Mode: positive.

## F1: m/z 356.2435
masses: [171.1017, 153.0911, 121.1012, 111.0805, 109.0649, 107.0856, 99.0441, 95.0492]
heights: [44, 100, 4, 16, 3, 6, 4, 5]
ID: Ion C19H34NO5+, likely [M+NH4]+ of C19H30O5; structure open. Confidence 0.95. Observed at 8.8 min.
Peak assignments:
- 95.0492 C6H7O+
- 107.0856 C8H11+
- 111.0805 C7H11O+
- 171.1017 C9H15O3+

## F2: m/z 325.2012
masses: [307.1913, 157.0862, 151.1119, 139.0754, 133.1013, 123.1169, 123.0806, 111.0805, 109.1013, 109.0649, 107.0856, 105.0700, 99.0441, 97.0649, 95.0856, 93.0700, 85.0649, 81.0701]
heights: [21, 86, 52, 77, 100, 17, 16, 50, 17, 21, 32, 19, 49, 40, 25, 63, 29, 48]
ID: Composition C18H29O5+; not identified further. Confidence 1.00. Observed at 8.8 min.
Peak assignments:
- 81.0701 C6H9+
- 85.0649 C5H9O+
- 93.0700 C7H9+
- 95.0856 C7H11+
- 97.0649 C6H9O+
- 99.0441 C5H7O2+
- 105.0700 C8H9+
- 107.0856 C8H11+
- 109.0649 C7H9O+
- 109.1013 C8H13+
- 111.0805 C7H11O+
- 123.1169 C9H15+
- 139.0754 C8H11O2+
- 151.1119 C10H15O+
- 157.0862 C8H13O3+
- 307.1913 C18H27O4+ (loss of H2O)

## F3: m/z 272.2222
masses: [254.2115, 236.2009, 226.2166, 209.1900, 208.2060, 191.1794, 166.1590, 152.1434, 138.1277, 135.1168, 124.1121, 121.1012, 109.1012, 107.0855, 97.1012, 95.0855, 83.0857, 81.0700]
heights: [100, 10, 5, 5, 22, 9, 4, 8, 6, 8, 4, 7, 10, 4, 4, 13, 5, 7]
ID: Ion C15H30NO3+, likely [M+H]+ of C15H29NO3; structure open. Confidence 0.98. Observed at 8.9 min.
Peak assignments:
- 81.0700 C6H9+
- 83.0857 C6H11+
- 95.0855 C7H11+
- 97.1012 C7H13+
- 109.1012 C8H13+
- 135.1168 C10H15+
- 138.1277 C9H16N+
- 152.1434 C10H18N+
- 166.1590 C11H20N+
- 191.1794 C14H23+ (loss of CH7NO3)
- 208.2060 C14H26N+ (loss of CH2O2 + H2O)
- 209.1900 C14H25O+ (loss of CH5NO2)
- 226.2166 C14H28NO+ (loss of CH2O2)
- 236.2009 C15H26NO+ (loss of 2 H2O)
- 254.2115 C15H28NO2+ (loss of H2O)
Candidates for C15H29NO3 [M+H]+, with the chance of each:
- 15-amino-15-oxopentadecanoic acid, NC(=O)CCCCCCCCCCCCCC(=O)O (in silico) (0.16)
- not listed (0.84)

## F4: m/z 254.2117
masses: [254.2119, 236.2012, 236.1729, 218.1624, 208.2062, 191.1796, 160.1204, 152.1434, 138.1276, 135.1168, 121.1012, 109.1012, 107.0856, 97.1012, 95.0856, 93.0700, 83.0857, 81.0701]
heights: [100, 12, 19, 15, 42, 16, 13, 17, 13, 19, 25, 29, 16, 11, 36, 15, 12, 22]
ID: Composition C15H28NO2+; not identified further. Confidence 0.99. Observed at 8.9 min.
Peak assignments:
- 81.0701 C6H9+
- 83.0857 C6H11+
- 93.0700 C7H9+
- 95.0856 C7H11+
- 97.1012 C7H13+
- 107.0856 C8H11+
- 109.1012 C8H13+
- 135.1168 C10H15+
- 138.1276 C9H16N+
- 152.1434 C10H18N+
- 191.1796 C14H23+ (loss of CH5NO2)
- 208.2062 C14H26N+ (loss of CH2O2)
- 236.2012 C15H26NO+ (loss of H2O)
- 254.2119 precursor

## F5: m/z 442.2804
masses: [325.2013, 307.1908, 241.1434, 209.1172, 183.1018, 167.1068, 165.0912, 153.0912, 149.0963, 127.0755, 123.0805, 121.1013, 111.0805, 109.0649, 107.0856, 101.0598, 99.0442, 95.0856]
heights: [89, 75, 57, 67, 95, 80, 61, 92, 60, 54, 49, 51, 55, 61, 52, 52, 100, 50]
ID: Ion C23H40NO7+, likely [M+NH4]+ of C23H36O7; structure open. Confidence 0.92. Observed at 8.9 min.
Peak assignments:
- 95.0856 C7H11+
- 99.0442 C5H7O2+
- 101.0598 C5H9O2+
- 107.0856 C8H11+
- 109.0649 C7H9O+
- 111.0805 C7H11O+
- 183.1018 C10H15O3+
- 209.1172 C12H17O3+
- 241.1434 C13H21O4+
- 307.1908 C18H27O4+
- 325.2013 C18H29O5+

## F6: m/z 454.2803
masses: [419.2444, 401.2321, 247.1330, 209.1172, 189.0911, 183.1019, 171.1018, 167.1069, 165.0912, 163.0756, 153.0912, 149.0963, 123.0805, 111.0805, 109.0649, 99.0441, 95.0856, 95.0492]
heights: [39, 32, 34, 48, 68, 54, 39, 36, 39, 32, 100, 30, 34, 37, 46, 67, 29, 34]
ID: Ion C24H40NO7+, likely [M+NH4]+ of C24H36O7; structure open. Confidence 0.98. Observed at 8.9 min.
Peak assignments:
- 95.0492 C6H7O+
- 95.0856 C7H11+
- 99.0441 C5H7O2+
- 109.0649 C7H9O+
- 111.0805 C7H11O+
- 163.0756 C10H11O2+
- 171.1018 C9H15O3+
- 183.1019 C10H15O3+
- 189.0911 C12H13O2+
- 209.1172 C12H17O3+
- 247.1330 C15H19O3+
- 401.2321 C24H33O5+ (loss of 2 H2O + NH3)

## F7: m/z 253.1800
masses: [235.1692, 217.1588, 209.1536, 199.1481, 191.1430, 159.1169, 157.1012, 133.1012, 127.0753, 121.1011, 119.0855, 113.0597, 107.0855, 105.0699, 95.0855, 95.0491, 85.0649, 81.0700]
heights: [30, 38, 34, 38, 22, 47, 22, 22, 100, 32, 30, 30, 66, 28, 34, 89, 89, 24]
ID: Composition C15H25O3+; not identified further. Confidence 1.00. Observed at 9.0 min.
Peak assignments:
- 81.0700 C6H9+
- 85.0649 C5H9O+
- 95.0491 C6H7O+
- 95.0855 C7H11+
- 105.0699 C8H9+
- 107.0855 C8H11+
- 113.0597 C6H9O2+
- 119.0855 C9H11+
- 157.1012 C12H13+ (loss of C3H12O3)
- 159.1169 C12H15+ (loss of C3H10O3)
- 191.1430 C13H19O+ (loss of C2H6O2)
- 199.1481 C15H19+ (loss of 3 H2O)
- 209.1536 C13H21O2+ (loss of C2H4O)
- 217.1588 C15H21O+ (loss of 2 H2O)
- 235.1692 C15H23O2+ (loss of H2O)

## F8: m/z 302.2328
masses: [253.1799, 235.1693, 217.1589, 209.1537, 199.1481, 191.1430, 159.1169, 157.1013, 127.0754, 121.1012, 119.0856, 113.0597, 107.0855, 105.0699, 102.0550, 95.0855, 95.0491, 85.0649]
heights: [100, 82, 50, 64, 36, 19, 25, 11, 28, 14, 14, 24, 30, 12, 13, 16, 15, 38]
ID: Composition C16H32NO4+; not identified further. Confidence 0.99. Observed at 9.0 min.
Peak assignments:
- 85.0649 C5H9O+
- 95.0491 C6H7O+
- 95.0855 C7H11+
- 105.0699 C8H9+
- 107.0855 C8H11+
- 113.0597 C6H9O2+
- 119.0856 C9H11+
- 157.1013 C12H13+
- 159.1169 C12H15+
- 191.1430 C13H19O+
- 199.1481 C15H19+
- 209.1537 C13H21O2+ (loss of C3H11NO2)
- 217.1589 C15H21O+ (loss of CH11NO3)
- 235.1693 C15H23O2+ (loss of CH9NO2)
- 253.1799 C15H25O3+ (loss of CH7NO)

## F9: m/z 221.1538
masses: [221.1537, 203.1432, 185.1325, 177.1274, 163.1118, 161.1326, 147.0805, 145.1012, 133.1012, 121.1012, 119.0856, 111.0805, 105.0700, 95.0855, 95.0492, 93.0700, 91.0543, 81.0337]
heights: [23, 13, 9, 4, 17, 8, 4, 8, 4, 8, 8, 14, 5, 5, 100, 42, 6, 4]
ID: Composition C14H21O2+; not identified further. Confidence 1.00. Observed at 9.0 min.
Peak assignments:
- 81.0337 C5H5O+
- 91.0543 C7H7+
- 93.0700 C7H9+
- 95.0492 C6H7O+
- 95.0855 C7H11+
- 105.0700 C8H9+
- 111.0805 C7H11O+
- 119.0856 C9H11+
- 145.1012 C11H13+ (loss of C3H8O2)
- 147.0805 C10H11O+ (loss of C4H10O)
- 161.1326 C12H17+ (loss of C2H4O2)
- 163.1118 C11H15O+ (loss of C3H6O)
- 177.1274 C12H17O+ (loss of C2H4O)
- 185.1325 C14H17+ (loss of 2 H2O)
- 203.1432 C14H19O+ (loss of H2O)
- 221.1537 precursor

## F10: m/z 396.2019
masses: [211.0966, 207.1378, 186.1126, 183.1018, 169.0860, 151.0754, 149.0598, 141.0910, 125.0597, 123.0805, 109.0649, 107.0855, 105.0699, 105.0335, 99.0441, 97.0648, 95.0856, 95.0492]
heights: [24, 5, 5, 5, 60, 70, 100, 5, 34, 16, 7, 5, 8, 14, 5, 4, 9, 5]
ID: Ion C20H30NO7+, likely [M+NH4]+ of C20H26O7; structure open. Confidence 0.98. Observed at 9.0 min.
Peak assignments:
- 95.0492 C6H7O+
- 95.0856 C7H11+
- 97.0648 C6H9O+
- 99.0441 C5H7O2+
- 105.0335 C7H5O+
- 105.0699 C8H9+
- 107.0855 C8H11+
- 109.0649 C7H9O+
- 141.0910 C8H13O2+
- 149.0598 C9H9O2+
- 151.0754 C9H11O2+
- 169.0860 C9H13O3+
- 183.1018 C10H15O3+
- 186.1126 C9H16NO3+
- 207.1378 C13H19O2+
- 211.0966 C11H15O4+

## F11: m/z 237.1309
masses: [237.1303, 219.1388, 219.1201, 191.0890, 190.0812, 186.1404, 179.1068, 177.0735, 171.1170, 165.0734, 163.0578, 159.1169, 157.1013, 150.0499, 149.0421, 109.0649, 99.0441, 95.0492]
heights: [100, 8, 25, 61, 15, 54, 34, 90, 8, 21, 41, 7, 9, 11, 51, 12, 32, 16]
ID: Composition C14H21OS+; not identified further. Confidence 0.99. Observed at 9.0 min.
Peak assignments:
- 95.0492 C6H7O+
- 109.0649 C7H9O+
- 149.0421 C9H9S+ (loss of C5H12O)
- 150.0499 C9H10S+•
- 157.1013 C12H13+ (loss of C2H8OS)
- 159.1169 C12H15+ (loss of C2H6OS)
- 163.0578 C10H11S+ (loss of C4H10O)
- 165.0734 C10H13S+ (loss of C4H8O)
- 171.1170 C13H15+ (loss of CH6OS)
- 177.0735 C11H13S+ (loss of C3H8O)
- 186.1404 C14H18+•
- 190.0812 C12H14S+•
- 191.0890 C12H15S+ (loss of C2H6O)
- 219.1201 C14H19S+ (loss of H2O)
- 237.1303 precursor

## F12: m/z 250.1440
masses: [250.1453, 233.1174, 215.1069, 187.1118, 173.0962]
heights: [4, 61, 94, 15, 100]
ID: Composition C14H20NO3+; not identified further. Confidence 1.00. Observed at 9.0 min.
Peak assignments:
- 173.0962 C12H13O+ (loss of C2H7NO2)
- 187.1118 C13H15O+ (loss of CH5NO2)
- 215.1069 C14H15O2+ (loss of H2O + NH3)
- 233.1174 C14H17O3+ (loss of NH3)
- 250.1453 precursor

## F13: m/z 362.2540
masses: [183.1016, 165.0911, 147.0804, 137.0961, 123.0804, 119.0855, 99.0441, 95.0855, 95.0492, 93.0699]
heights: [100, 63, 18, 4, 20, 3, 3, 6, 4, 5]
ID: Ion C18H36NO6+, likely [M+NH4]+ of C18H32O6; structure open. Confidence 0.99. Observed at 9.1 min.
Peak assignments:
- 93.0699 C7H9+
- 95.0492 C6H7O+
- 95.0855 C7H11+
- 147.0804 C10H11O+
- 183.1016 C10H15O3+

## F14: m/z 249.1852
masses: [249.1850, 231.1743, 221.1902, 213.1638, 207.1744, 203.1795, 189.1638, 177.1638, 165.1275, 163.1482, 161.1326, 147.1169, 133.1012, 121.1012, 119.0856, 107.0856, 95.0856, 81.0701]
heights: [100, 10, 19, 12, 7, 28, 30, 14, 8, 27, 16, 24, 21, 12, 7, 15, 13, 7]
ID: Composition C16H25O2+; not identified further. Confidence 1.00. Observed at 9.1 min.
Peak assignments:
- 81.0701 C6H9+
- 95.0856 C7H11+
- 107.0856 C8H11+
- 119.0856 C9H11+
- 147.1169 C11H15+
- 161.1326 C12H17+ (loss of C4H8O2)
- 163.1482 C12H19+ (loss of C4H6O2)
- 165.1275 C11H17O+ (loss of C5H8O)
- 177.1638 C13H21+ (loss of C3H4O2)
- 189.1638 C14H21+ (loss of C2H4O2)
- 203.1795 C15H23+ (loss of CH2O2)
- 207.1744 C14H23O+ (loss of C2H2O)
- 213.1638 C16H21+ (loss of 2 H2O)
- 221.1902 C15H25O+ (loss of CO)
- 231.1743 C16H23O+ (loss of H2O)
- 249.1850 precursor

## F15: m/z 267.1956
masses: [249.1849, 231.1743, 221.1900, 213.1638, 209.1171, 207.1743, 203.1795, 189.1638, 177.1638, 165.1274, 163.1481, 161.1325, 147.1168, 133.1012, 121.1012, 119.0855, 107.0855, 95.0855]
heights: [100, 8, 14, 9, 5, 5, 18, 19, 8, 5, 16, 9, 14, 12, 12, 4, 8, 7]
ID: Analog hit: 12,15-dihydroxy-7-methyl-8-oxabicyclo[11.3.0]hexadeca-2,10-dien-9-one | CC1CCCC=CC2CC(O)CC2C(O)C=CC(=O)O1 | [M+H-H2O]+ | delta +4.0313 | +H4. That gives C16H27O3+. The formula is firmer than the structure. Observed at 9.1 min.
Peak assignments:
- 95.0855 C7H11+
- 107.0855 C8H11+
- 119.0855 C9H11+
- 147.1168 C11H15+
- 161.1325 C12H17+
- 163.1481 C12H19+
- 177.1638 C13H21+ (loss of C3H6O3)
- 189.1638 C14H21+ (loss of C2H6O3)
- 203.1795 C15H23+ (loss of CH2O2 + H2O)
- 207.1743 C14H23O+ (loss of C2H4O2)
- 213.1638 C16H21+ (loss of 3 H2O)
- 221.1900 C15H25O+ (loss of CH2O2)
- 231.1743 C16H23O+ (loss of 2 H2O)
- 249.1849 C16H25O2+ (loss of H2O)

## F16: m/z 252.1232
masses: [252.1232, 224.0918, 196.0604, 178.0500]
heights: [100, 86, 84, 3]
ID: Composition C13H18NO4+; not identified further. Confidence 1.00. Observed at 9.1 min.
Peak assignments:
- 196.0604 C9H10NO4+ (loss of C4H8)
- 224.0918 C11H14NO4+ (loss of C2H4)
- 252.1232 precursor

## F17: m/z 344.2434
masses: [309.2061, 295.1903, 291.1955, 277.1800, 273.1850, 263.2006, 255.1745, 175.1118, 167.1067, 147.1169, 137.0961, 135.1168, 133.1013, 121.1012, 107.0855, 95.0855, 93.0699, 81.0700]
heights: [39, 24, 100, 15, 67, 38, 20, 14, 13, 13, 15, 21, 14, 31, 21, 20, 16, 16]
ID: Composition C18H34NO5+; not identified further. Confidence 0.99. Observed at 9.1 min.
Peak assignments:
- 81.0700 C6H9+
- 93.0699 C7H9+
- 95.0855 C7H11+
- 107.0855 C8H11+
- 135.1168 C10H15+
- 147.1169 C11H15+
- 175.1118 C12H15O+
- 255.1745 C18H23O+ (loss of H11NO4)
- 263.2006 C17H27O2+ (loss of CH7NO3)
- 273.1850 C18H25O2+ (loss of H9NO3)
- 277.1800 C17H25O3+ (loss of CH9NO2)
- 291.1955 C18H27O3+ (loss of 2 H2O + NH3)
- 295.1903 C17H27O4+ (loss of CH7NO)
- 309.2061 C18H29O4+ (loss of H2O + NH3)

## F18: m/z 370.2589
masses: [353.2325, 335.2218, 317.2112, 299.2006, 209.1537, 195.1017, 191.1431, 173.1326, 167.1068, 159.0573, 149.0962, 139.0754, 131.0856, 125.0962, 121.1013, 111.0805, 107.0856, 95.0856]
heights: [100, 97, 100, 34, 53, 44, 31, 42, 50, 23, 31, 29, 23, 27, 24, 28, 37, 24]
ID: Ion C20H36NO5+, likely [M+NH4]+ of C20H32O5; structure open. Confidence 0.99. Observed at 9.1 min.
Peak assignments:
- 95.0856 C7H11+
- 107.0856 C8H11+
- 111.0805 C7H11O+
- 131.0856 C10H11+
- 139.0754 C8H11O2+
- 173.1326 C13H17+
- 191.1431 C13H19O+
- 195.1017 C11H15O3+
- 209.1537 C13H21O2+
- 299.2006 C20H27O2+ (loss of H9NO3)
- 317.2112 C20H29O3+ (loss of 2 H2O + NH3)
- 335.2218 C20H31O4+ (loss of H2O + NH3)
- 353.2325 C20H33O5+ (loss of NH3)

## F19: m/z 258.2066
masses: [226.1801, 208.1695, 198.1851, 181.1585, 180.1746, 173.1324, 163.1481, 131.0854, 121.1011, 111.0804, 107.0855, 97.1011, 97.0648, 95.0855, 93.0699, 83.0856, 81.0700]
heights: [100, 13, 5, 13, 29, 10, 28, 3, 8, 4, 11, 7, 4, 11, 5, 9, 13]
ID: Ion C14H28NO3+, likely [M+H]+ of C14H27NO3; structure open. Likely class: Fatty Acyls. Confidence 0.99. Observed at 9.2 min.
Peak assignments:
- 81.0700 C6H9+
- 83.0856 C6H11+
- 93.0699 C7H9+
- 95.0855 C7H11+
- 97.1011 C7H13+
- 107.0855 C8H11+
- 163.1481 C12H19+ (loss of C2H9NO3)
- 173.1324 C13H17+ (loss of CH11NO3)
- 180.1746 C12H22N+ (loss of C2H6O3)
- 181.1585 C12H21O+ (loss of C2H7NO2)
- 198.1851 C12H24NO+ (loss of C2H4O2)
- 208.1695 C13H22NO+ (loss of CH6O2)
- 226.1801 C13H24NO2+ (loss of CH4O)
Candidates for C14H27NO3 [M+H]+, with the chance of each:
- COC(=O)CCCCCCCCCCCC(N)=O (in silico) (0.09)
- 14-amino-14-oxotetradecanoic acid, NC(=O)CCCCCCCCCCCCC(=O)O (in silico) (0.03)
- not listed (0.88)

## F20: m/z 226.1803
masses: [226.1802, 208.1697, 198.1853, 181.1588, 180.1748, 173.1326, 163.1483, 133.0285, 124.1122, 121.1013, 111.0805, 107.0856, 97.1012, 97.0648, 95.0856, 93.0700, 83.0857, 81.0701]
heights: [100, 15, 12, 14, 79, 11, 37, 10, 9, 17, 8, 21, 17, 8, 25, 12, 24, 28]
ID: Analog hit: Brassylic acid | O=C(O)CCCCCCCCCCCC(=O)O | [M+H-H2O]+ | delta -0.9840 | +HN -O. Ion formula C13H24NO2+. Likely change: O replaced by NH (such as acid to amide). The formula is firmer than the structure. Co-elutes with F19, which gives this ion as a fragment: possibly formed in the source. Observed at 9.2 min.
Peak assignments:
- 81.0701 C6H9+
- 83.0857 C6H11+
- 93.0700 C7H9+
- 95.0856 C7H11+
- 97.0648 C6H9O+
- 97.1012 C7H13+
- 107.0856 C8H11+
- 111.0805 C7H11O+
- 124.1122 C8H14N+
- 163.1483 C12H19+ (loss of CH5NO2)
- 173.1326 C13H17+ (loss of 2 H2O + NH3)
- 180.1748 C12H22N+ (loss of CH2O2)
- 181.1588 C12H21O+ (loss of CH3NO)
- 208.1697 C13H22NO+ (loss of H2O)
- 226.1802 precursor

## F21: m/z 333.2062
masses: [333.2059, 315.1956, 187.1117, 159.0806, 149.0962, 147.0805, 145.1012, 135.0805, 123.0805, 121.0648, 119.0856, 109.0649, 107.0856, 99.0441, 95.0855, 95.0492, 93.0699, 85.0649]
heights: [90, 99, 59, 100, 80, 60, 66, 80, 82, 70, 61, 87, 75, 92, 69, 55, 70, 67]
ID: Composition C20H29O4+; not identified further. Confidence 0.99. Observed at 9.2 min.
Peak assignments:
- 85.0649 C5H9O+
- 93.0699 C7H9+
- 95.0492 C6H7O+
- 95.0855 C7H11+
- 99.0441 C5H7O2+
- 107.0856 C8H11+
- 109.0649 C7H9O+
- 119.0856 C9H11+
- 145.1012 C11H13+
- 147.0805 C10H11O+
- 159.0806 C11H11O+
- 187.1117 C13H15O+
- 315.1956 C20H27O3+ (loss of H2O)
- 333.2059 precursor

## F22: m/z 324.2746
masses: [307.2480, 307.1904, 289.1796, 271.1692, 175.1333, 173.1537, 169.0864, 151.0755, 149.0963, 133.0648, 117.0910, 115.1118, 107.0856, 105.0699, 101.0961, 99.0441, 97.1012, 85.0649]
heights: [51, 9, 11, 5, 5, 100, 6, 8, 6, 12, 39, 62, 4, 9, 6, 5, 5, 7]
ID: Ion C16H38NO5+, likely [M+NH4]+ of C16H34O5; structure open. Confidence 0.95. Observed at 9.3 min.
Peak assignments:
- 85.0649 C5H9O+
- 97.1012 C7H13+
- 99.0441 C5H7O2+
- 101.0961 C6H13O+
- 105.0699 C8H9+
- 107.0856 C8H11+
- 115.1118 C7H15O+
- 117.0910 C6H13O2+
- 173.1537 C10H21O2+
- 175.1333 C9H19O3+
- 307.2480 C16H35O5+ (loss of NH3)
Candidates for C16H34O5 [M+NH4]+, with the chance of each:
- CCCCOCC(C)OCC(C)OCC(C)OCC(C)O (0.45)
- 3-[3-[3-(3-butoxypropoxy)propoxy]propoxy]propan-1-ol, CCCCOCCCOCCCOCCCOCCCO (0.16)
- 2-[2-[2-(2-butoxypropoxy)propoxy]propoxy]propan-1-ol, CCCCOC(C)COC(C)COC(C)COC(C)CO (0.04)
- not listed (0.35)

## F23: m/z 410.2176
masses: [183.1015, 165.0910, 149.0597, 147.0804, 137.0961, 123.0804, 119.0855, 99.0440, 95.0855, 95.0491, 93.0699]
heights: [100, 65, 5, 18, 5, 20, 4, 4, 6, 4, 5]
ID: Ion C21H32NO7+, likely [M+NH4]+ of C21H28O7; structure open. Confidence 0.98. Observed at 9.3 min.
Peak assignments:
- 93.0699 C7H9+
- 95.0491 C6H7O+
- 95.0855 C7H11+
- 147.0804 C10H11O+
- 149.0597 C9H9O2+
- 183.1015 C10H15O3+

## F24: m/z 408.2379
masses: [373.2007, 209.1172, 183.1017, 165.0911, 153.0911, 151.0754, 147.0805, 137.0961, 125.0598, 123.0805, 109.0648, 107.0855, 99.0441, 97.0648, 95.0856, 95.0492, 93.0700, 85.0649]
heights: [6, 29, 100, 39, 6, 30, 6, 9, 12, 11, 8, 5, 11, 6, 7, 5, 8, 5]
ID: Ion C22H34NO6+, likely [M+NH4]+ of C22H30O6; structure open. Confidence 0.99. Observed at 9.3 min.
Peak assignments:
- 85.0649 C5H9O+
- 93.0700 C7H9+
- 95.0492 C6H7O+
- 95.0856 C7H11+
- 97.0648 C6H9O+
- 99.0441 C5H7O2+
- 107.0855 C8H11+
- 109.0648 C7H9O+
- 147.0805 C10H11O+
- 151.0754 C9H11O2+
- 183.1017 C10H15O3+
- 209.1172 C12H17O3+
- 373.2007 C22H29O5+ (loss of H2O + NH3)
Candidates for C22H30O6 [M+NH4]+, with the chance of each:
- CC(=CCCC1=CCOC1=O)CC1OC1C1(C)CCC(C2(C)CCC(=O)O2)O1 (in silico) (0.08)
- Neoquassin, COC1=CC(C)C2CC3OC(O)CC4C(C)=C(OC)C(=O)C(C2(C)C1=O)C34C (0.07)
- not listed (0.85)

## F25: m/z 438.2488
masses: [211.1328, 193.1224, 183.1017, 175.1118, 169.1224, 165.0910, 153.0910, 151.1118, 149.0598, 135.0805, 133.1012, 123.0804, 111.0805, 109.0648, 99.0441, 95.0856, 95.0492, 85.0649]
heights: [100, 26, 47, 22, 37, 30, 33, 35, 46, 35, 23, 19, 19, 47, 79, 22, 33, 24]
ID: Ion C23H36NO7+, likely [M+NH4]+ of C23H32O7; structure open. Confidence 0.90. Observed at 9.3 min.
Peak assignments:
- 85.0649 C5H9O+
- 95.0492 C6H7O+
- 95.0856 C7H11+
- 99.0441 C5H7O2+
- 109.0648 C7H9O+
- 111.0805 C7H11O+
- 149.0598 C9H9O2+
- 151.1118 C10H15O+
- 169.1224 C10H17O2+
- 175.1118 C12H15O+
- 183.1017 C10H15O3+
- 193.1224 C12H17O2+
- 211.1328 C12H19O3+

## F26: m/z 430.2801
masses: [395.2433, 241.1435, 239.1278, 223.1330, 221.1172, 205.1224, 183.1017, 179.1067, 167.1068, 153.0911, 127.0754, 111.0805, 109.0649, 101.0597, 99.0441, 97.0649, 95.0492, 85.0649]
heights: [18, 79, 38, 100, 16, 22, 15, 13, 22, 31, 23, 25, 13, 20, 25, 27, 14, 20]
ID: Ion C22H40NO7+, likely [M+NH4]+ of C22H36O7; structure open. Confidence 0.99. Observed at 9.3 min.
Peak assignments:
- 85.0649 C5H9O+
- 95.0492 C6H7O+
- 97.0649 C6H9O+
- 99.0441 C5H7O2+
- 101.0597 C5H9O2+
- 109.0649 C7H9O+
- 111.0805 C7H11O+
- 179.1067 C11H15O2+
- 183.1017 C10H15O3+
- 205.1224 C13H17O2+
- 221.1172 C13H17O3+
- 223.1330 C13H19O3+
- 239.1278 C13H19O4+
- 241.1435 C13H21O4+
- 395.2433 C22H35O6+ (loss of H2O + NH3)

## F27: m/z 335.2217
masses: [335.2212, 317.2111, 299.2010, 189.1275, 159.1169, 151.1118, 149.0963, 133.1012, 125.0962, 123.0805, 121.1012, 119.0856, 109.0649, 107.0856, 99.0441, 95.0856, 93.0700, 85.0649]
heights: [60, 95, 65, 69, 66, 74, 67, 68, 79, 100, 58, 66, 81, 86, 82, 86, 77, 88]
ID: Composition C20H31O4+; not identified further. Confidence 1.00. Observed at 9.3 min.
Peak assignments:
- 85.0649 C5H9O+
- 93.0700 C7H9+
- 95.0856 C7H11+
- 99.0441 C5H7O2+
- 107.0856 C8H11+
- 109.0649 C7H9O+
- 119.0856 C9H11+
- 151.1118 C10H15O+
- 159.1169 C12H15+
- 189.1275 C13H17O+
- 299.2010 C20H27O2+ (loss of 2 H2O)
- 317.2111 C20H29O3+ (loss of H2O)
- 335.2212 precursor

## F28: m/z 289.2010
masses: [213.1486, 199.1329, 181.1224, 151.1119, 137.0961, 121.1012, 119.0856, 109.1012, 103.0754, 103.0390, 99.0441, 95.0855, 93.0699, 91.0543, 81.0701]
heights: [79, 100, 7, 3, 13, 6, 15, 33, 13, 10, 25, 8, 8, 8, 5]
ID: Ion C15H29O5+, likely [M+H]+ of C15H28O5; structure open. Confidence 0.94. Observed at 9.4 min.
Peak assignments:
- 81.0701 C6H9+
- 91.0543 C7H7+
- 93.0699 C7H9+
- 95.0855 C7H11+
- 99.0441 C5H7O2+
- 103.0390 C4H7O3+
- 103.0754 C5H11O2+
- 109.1012 C8H13+
- 119.0856 C9H11+
- 199.1329 C11H19O3+ (loss of C4H10O2)
- 213.1486 C12H21O3+ (loss of C3H8O2)

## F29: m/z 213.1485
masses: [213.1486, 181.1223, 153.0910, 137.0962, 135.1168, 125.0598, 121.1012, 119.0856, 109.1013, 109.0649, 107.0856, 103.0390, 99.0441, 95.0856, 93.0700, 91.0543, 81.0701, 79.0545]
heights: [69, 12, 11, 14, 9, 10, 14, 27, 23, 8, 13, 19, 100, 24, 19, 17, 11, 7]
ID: Composition C12H21O3+; not identified further. Confidence 1.00. Observed at 9.4 min.
Peak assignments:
- 79.0545 C6H7+
- 81.0701 C6H9+
- 91.0543 C7H7+
- 93.0700 C7H9+
- 95.0856 C7H11+
- 99.0441 C5H7O2+
- 103.0390 C4H7O3+
- 107.0856 C8H11+
- 109.0649 C7H9O+
- 109.1013 C8H13+
- 119.0856 C9H11+ (loss of C3H10O3)
- 135.1168 C10H15+ (loss of C2H6O3)
- 181.1223 C11H17O2+ (loss of CH4O)
- 213.1486 precursor

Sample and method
Source given for the study: environmental samples
Instrument: Q Exactive
Study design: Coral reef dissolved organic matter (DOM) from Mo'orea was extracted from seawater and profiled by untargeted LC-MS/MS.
Material: seawater DOM (PPL extract)
Method: Q Exactive LC-MS/MS, PPL extract
Setting: coral reef, Mo'orea
Data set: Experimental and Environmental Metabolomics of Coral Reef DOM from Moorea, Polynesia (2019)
